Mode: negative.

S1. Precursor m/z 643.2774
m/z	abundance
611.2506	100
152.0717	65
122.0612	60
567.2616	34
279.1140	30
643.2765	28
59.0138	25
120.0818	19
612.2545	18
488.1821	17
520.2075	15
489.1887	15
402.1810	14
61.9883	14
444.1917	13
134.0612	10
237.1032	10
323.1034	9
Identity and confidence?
The ion is C35H39N4O8-. Likely class: Tetrapyrroles and derivatives. Estimated probability 1.00. CE 27.5.
Peak formulas, by exact mass: 59.0138: C2H3O2-; 120.0818: C8H10N-; 122.0612: C7H8NO-; 134.0612: C8H8NO-; 152.0717: C8H10NO2-; 237.1032: C15H13N2O-; 279.1140: C17H15N2O2-; 323.1034: C18H15N2O4-; 402.1810: C21H26N2O6-•; 444.1917: C23H28N2O7-•; 488.1821: C27H26N3O6- (loss of C8H13NO2); 567.2616: C33H35N4O5- (loss of C2H4O3); 611.2506: C34H35N4O7- (loss of CH4O); 643.2765: C35H39N4O8- precursor

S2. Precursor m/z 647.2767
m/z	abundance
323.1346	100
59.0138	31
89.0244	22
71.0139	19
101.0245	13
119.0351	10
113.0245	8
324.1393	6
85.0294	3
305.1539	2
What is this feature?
The ion is C26H47O18-. Estimated probability 0.98. CE 27.5.
Peak formulas, by exact mass: 59.0138: C2H3O2-; 71.0139: C3H3O2-; 89.0244: C3H5O3-; 101.0245: C4H5O3-; 113.0245: C5H5O3-; 119.0351: C4H7O4-; 323.1346: C13H23O9-

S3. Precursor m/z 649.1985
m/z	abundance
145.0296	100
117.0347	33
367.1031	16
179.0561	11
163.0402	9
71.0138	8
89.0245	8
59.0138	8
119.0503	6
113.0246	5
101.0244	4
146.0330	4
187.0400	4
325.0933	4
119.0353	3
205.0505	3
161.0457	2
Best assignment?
The ion is C27H37O18-. Likely class: Cinnamic acids and derivatives. Estimated probability 1.00. CE 27.5.
Peak formulas, by exact mass: 59.0138: C2H3O2-; 71.0138: C3H3O2-; 89.0245: C3H5O3-; 101.0244: C4H5O3-; 113.0246: C5H5O3-; 117.0347: C8H5O-; 119.0503: C8H7O-; 145.0296: C9H5O2-; 163.0402: C9H7O3-; 179.0561: C6H11O6-; 187.0400: C11H7O3-; 325.0933: C15H17O8-; 367.1031: C17H19O9-

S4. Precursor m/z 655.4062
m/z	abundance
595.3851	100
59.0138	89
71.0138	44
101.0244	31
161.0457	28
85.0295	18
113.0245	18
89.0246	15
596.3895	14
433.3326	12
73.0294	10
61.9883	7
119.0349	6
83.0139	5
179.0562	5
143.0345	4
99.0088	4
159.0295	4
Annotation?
The ion is C35H59O11-. Likely class: Steroids and steroid derivatives. Estimated probability 1.00. CE 27.5.
Peak formulas, by exact mass: 59.0138: C2H3O2-; 71.0138: C3H3O2-; 73.0294: C3H5O2-; 83.0139: C4H3O2-; 85.0295: C4H5O2-; 89.0246: C3H5O3-; 101.0244: C4H5O3-; 113.0245: C5H5O3-; 119.0349: C4H7O4-; 143.0345: C6H7O4-; 161.0457: C6H9O5-; 179.0562: C6H11O6-; 433.3326: C27H45O4-; 595.3851: C33H55O9- (loss of C2H4O2)

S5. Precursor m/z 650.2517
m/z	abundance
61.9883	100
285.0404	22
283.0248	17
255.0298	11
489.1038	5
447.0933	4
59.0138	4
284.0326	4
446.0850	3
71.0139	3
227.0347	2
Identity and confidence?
Unassigned. CE 27.5.

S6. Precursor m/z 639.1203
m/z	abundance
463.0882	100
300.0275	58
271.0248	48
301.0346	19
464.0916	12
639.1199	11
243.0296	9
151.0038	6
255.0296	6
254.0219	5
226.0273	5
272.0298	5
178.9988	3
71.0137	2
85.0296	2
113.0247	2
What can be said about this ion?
Likely formula C27H28O18 ([M-H]-, ion C27H27O18-). Likely class: Flavonoids. Estimated probability 0.99. CE 27.5.
Peak formulas, by exact mass: 243.0296: C13H7O5-; 300.0275: C15H8O7-•; 463.0882: C21H19O12- (loss of C6H8O6); 639.1199: C27H27O18- precursor

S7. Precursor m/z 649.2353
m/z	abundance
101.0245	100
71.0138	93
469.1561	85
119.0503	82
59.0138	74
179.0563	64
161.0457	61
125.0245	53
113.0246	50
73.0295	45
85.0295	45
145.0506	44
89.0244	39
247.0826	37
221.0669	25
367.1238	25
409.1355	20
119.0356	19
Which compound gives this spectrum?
The ion is C28H41O17-. Estimated probability 0.98. CE 27.5.
Peak formulas, by exact mass: 59.0138: C2H3O2-; 71.0138: C3H3O2-; 73.0295: C3H5O2-; 85.0295: C4H5O2-; 89.0244: C3H5O3-; 101.0245: C4H5O3-; 113.0246: C5H5O3-; 119.0356: C4H7O4-; 119.0503: C8H7O-; 125.0245: C6H5O3-; 145.0506: C6H9O4-; 161.0457: C6H9O5-; 179.0563: C6H11O6-; 221.0669: C8H13O7-; 247.0826: C10H15O7-; 409.1355: C16H25O12-; 469.1561: C18H29O14- (loss of C10H12O3)

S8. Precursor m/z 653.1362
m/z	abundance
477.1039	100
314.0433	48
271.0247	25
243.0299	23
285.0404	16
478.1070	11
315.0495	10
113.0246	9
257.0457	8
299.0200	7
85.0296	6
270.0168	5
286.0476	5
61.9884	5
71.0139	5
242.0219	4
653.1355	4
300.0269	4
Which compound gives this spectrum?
Likely formula C28H30O18 ([M-H]-, ion C28H29O18-). Likely class: Flavonoids. Estimated probability 0.99. CE 27.5.
Peak formulas, by exact mass: 71.0139: C3H3O2-; 85.0296: C4H5O2-; 113.0246: C5H5O3-; 243.0299: C13H7O5-; 257.0457: C14H9O5-; 285.0404: C15H9O6-; 314.0433: C16H10O7-•; 477.1039: C22H21O12- (loss of C6H8O6); 653.1355: C28H29O18- precursor

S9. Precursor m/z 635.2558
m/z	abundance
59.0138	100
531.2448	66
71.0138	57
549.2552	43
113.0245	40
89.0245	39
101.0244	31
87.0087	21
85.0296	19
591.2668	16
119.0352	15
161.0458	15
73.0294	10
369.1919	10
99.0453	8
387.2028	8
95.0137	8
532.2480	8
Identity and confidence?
The ion is C28H43O16-. Estimated probability 0.98. CE 27.5.
Peak formulas, by exact mass: 59.0138: C2H3O2-; 71.0138: C3H3O2-; 73.0294: C3H5O2-; 85.0296: C4H5O2-; 87.0087: C3H3O3-; 89.0245: C3H5O3-; 95.0137: C5H3O2-; 99.0453: C5H7O2-; 101.0244: C4H5O3-; 113.0245: C5H5O3-; 119.0352: C4H7O4-; 161.0458: C6H9O5-; 369.1919: C19H29O7-; 387.2028: C19H31O8-; 531.2448: C25H39O12- (loss of C3H4O4); 549.2552: C25H41O13- (loss of C3H2O3); 591.2668: C27H43O14- (loss of CO2)

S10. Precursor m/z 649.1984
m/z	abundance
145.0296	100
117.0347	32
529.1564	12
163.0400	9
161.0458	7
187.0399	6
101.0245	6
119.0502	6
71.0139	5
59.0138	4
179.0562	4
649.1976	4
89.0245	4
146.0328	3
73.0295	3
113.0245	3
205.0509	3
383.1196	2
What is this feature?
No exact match. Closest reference: Glucopyranoside, beta-L-fructofuranosyl 6-O-[(2E)-3-(4-hydroxyphenyl)-1-oxo-2-propen-1-yl]-, O=C(C=Cc1ccc(O)cc1)OCC1OC(OC2(CO)OC(CO)C(O)C2O)C(O)C(O)C1O ([M-H]- 487.1457), shifted by +162.0528 (+C6H10O5). Ion C27H37O18-, neutral C27H38O18. The formula is firmer than the structure. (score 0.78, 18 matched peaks). CE 27.5.
Peak formulas, by exact mass: 59.0138: C2H3O2-; 71.0139: C3H3O2-; 89.0245: C3H5O3-; 101.0245: C4H5O3-; 113.0245: C5H5O3-; 117.0347: C8H5O-; 119.0502: C8H7O-; 145.0296: C9H5O2-; 163.0400: C9H7O3-; 179.0562: C6H11O6-; 205.0509: C11H9O4-; 649.1976: C27H37O18- precursor

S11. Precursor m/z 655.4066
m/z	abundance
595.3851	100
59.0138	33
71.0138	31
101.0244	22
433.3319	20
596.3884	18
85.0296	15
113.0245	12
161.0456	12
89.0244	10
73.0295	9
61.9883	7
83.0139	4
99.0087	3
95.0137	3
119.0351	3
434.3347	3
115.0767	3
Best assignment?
Likely formula C33H56O9 ([M+CH3COO]-, ion C35H59O11-). Likely class: Steroids and steroid derivatives. Estimated probability 0.98. CE 27.5.
Peak formulas, by exact mass: 59.0138: C2H3O2-; 71.0138: C3H3O2-; 73.0295: C3H5O2-; 83.0139: C4H3O2-; 85.0296: C4H5O2-; 89.0244: C3H5O3-; 101.0244: C4H5O3-; 113.0245: C5H5O3-; 161.0456: C6H9O5-; 433.3319: C27H45O4-; 595.3851: C33H55O9- (loss of C2H4O2)

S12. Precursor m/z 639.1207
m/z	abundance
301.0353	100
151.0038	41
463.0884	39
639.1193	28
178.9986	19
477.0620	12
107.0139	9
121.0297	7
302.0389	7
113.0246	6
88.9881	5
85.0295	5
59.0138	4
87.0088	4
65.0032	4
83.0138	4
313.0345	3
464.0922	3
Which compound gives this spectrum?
Likely formula C27H28O18 ([M-H]-, ion C27H27O18-). Likely class: Flavonoids. Estimated probability 0.98. CE 27.5.
Peak formulas, by exact mass: 59.0138: C2H3O2-; 85.0295: C4H5O2-; 87.0088: C3H3O3-; 88.9881: C2HO4-; 113.0246: C5H5O3-; 121.0297: C7H5O2-; 301.0353: C15H9O7-; 463.0884: C21H19O12- (loss of C6H8O6); 639.1193: C27H27O18- precursor
Structure candidates for C27H28O18 [M-H]-, most likely first: O=C(O)C1OC(Oc2cc(-c3oc4cc(OC5OC(CO)C(O)C(O)C5O)cc(O)c4c(=O)c3O)ccc2O)C(O)C(O)C1O: 0.13; not listed: 0.87

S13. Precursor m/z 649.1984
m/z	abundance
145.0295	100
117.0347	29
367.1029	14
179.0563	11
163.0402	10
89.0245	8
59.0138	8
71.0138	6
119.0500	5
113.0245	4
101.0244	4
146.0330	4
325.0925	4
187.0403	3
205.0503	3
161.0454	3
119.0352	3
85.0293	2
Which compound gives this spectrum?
The ion is C27H37O18-. Likely class: Cinnamic acids and derivatives. Estimated probability 1.00. CE 27.5.
Peak formulas, by exact mass: 59.0138: C2H3O2-; 71.0138: C3H3O2-; 89.0245: C3H5O3-; 101.0244: C4H5O3-; 113.0245: C5H5O3-; 117.0347: C8H5O-; 119.0500: C8H7O-; 145.0295: C9H5O2-; 163.0402: C9H7O3-; 179.0563: C6H11O6-; 367.1029: C17H19O9-

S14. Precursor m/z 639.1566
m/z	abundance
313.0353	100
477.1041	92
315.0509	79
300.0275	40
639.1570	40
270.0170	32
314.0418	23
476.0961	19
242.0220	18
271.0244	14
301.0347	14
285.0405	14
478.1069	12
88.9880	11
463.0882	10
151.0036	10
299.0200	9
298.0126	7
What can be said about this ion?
Likely formula C28H32O17 ([M-H]-, ion C28H31O17-). Likely class: Flavonoids. Estimated probability 0.99. CE 27.5.
Peak formulas, by exact mass: 88.9880: C2HO4-; 285.0405: C15H9O6-; 300.0275: C15H8O7-•; 313.0353: C16H9O7-; 315.0509: C16H11O7-; 463.0882: C21H19O12- (loss of C7H12O5); 476.0961: C22H20O12-•; 477.1041: C22H21O12- (loss of C6H10O5); 639.1570: C28H31O17- precursor

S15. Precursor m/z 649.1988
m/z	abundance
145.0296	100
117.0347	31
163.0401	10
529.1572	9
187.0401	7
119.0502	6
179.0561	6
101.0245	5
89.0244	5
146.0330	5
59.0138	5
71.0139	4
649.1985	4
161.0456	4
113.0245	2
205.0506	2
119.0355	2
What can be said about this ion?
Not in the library, but it fragments like Glucopyranoside, beta-L-fructofuranosyl 6-O-[(2E)-3-(4-hydroxyphenyl)-1-oxo-2-propen-1-yl]- (O=C(C=Cc1ccc(O)cc1)OCC1OC(OC2(CO)OC(CO)C(O)C2O)C(O)C(O)C1O) offset by +162.0528 = +C6H10O5. Formula C27H38O18, [M-H]-. Likely change: a hexose added (glycoside). The formula is firmer than the structure. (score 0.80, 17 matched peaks). CE 27.5.
Peak formulas, by exact mass: 59.0138: C2H3O2-; 71.0139: C3H3O2-; 89.0244: C3H5O3-; 101.0245: C4H5O3-; 113.0245: C5H5O3-; 117.0347: C8H5O-; 119.0502: C8H7O-; 145.0296: C9H5O2-; 163.0401: C9H7O3-; 179.0561: C6H11O6-; 205.0506: C11H9O4-; 649.1985: C27H37O18- precursor

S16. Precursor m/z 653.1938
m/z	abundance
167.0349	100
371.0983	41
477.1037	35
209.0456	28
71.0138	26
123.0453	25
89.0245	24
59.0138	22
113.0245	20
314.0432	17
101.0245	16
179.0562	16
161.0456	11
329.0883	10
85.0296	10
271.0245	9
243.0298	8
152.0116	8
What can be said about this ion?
Likely formula C26H38O19 ([M-H]-, ion C26H37O19-). Estimated probability 0.96. CE 27.5.
Peak formulas, by exact mass: 59.0138: C2H3O2-; 71.0138: C3H3O2-; 85.0296: C4H5O2-; 89.0245: C3H5O3-; 101.0245: C4H5O3-; 113.0245: C5H5O3-; 123.0453: C7H7O2-; 161.0456: C6H9O5-; 167.0349: C8H7O4-; 179.0562: C6H11O6-; 209.0456: C10H9O5-; 243.0298: C13H7O5-; 314.0432: C16H10O7-•; 329.0883: C14H17O9-; 371.0983: C16H19O10-

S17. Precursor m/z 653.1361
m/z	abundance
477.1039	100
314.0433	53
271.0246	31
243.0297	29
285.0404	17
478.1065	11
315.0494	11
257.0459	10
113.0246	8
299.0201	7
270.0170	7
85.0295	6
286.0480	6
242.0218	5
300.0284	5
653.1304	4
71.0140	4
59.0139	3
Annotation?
Likely formula C28H30O18 ([M-H]-, ion C28H29O18-). Likely class: Flavonoids. Estimated probability 0.99. CE 27.5.
Peak formulas, by exact mass: 85.0295: C4H5O2-; 113.0246: C5H5O3-; 243.0297: C13H7O5-; 257.0459: C14H9O5-; 285.0404: C15H9O6-; 314.0433: C16H10O7-•; 477.1039: C22H21O12- (loss of C6H8O6); 653.1304: C28H29O18- precursor

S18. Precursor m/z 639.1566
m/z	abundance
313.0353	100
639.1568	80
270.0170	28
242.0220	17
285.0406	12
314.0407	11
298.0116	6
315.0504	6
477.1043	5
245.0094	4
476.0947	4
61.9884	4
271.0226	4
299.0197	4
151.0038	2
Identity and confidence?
[M-H]- of C28H32O17: Isorhamnetin-3,7-di-O-glucoside, COc1cc(-c2oc3cc(OC4OC(CO)C(O)C(O)C4O)cc(O)c3c(=O)c2OC2OC(CO)C(O)C(O)C2O)ccc1O, or an isomer much like it. Likely class: Flavonoids. Estimated probability 0.94. CE 27.5.
Peak formulas, by exact mass: 285.0406: C15H9O6-; 313.0353: C16H9O7-; 477.1043: C22H21O12- (loss of C6H10O5); 639.1568: C28H31O17- precursor
Structure candidates for C28H32O17 [M-H]-, most likely first: Isorhamnetin-3,7-di-O-glucoside, COc1cc(-c2oc3cc(OC4OC(CO)C(O)C(O)C4O)cc(O)c3c(=O)c2OC2OC(CO)C(O)C(O)C2O)ccc1O: 0.13; not listed: 0.87

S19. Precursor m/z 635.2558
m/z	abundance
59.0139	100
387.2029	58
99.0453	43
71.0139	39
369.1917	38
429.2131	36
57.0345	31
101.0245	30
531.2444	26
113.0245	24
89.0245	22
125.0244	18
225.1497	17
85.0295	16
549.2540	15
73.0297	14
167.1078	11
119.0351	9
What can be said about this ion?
The ion is C28H43O16-. Estimated probability 0.98. CE 27.5.
Peak formulas, by exact mass: 57.0345: C3H5O-; 59.0139: C2H3O2-; 71.0139: C3H3O2-; 73.0297: C3H5O2-; 85.0295: C4H5O2-; 89.0245: C3H5O3-; 99.0453: C5H7O2-; 101.0245: C4H5O3-; 113.0245: C5H5O3-; 119.0351: C4H7O4-; 125.0244: C6H5O3-; 167.1078: C10H15O2-; 225.1497: C13H21O3-; 369.1917: C19H29O7-; 387.2029: C19H31O8-; 429.2131: C21H33O9-; 531.2444: C25H39O12- (loss of C3H4O4)

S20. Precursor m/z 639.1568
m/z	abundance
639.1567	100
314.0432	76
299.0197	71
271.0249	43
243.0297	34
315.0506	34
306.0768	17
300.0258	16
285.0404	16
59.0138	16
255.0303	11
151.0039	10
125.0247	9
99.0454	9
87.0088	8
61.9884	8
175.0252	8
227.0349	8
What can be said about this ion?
The ion is C28H31O17-. Likely class: Flavonoids. Estimated probability 1.00. CE 27.5.
Peak formulas, by exact mass: 59.0138: C2H3O2-; 87.0088: C3H3O3-; 99.0454: C5H7O2-; 125.0247: C6H5O3-; 175.0252: C6H7O6-; 227.0349: C13H7O4-; 243.0297: C13H7O5-; 285.0404: C15H9O6-; 314.0432: C16H10O7-•; 315.0506: C16H11O7-; 639.1567: C28H31O17- precursor

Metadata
Study organism: Allium macrostemon
MS platform: Q Exactive
Dataset: Reference metabolome of Allium macrostemon, several tissues, redundant spectra removed
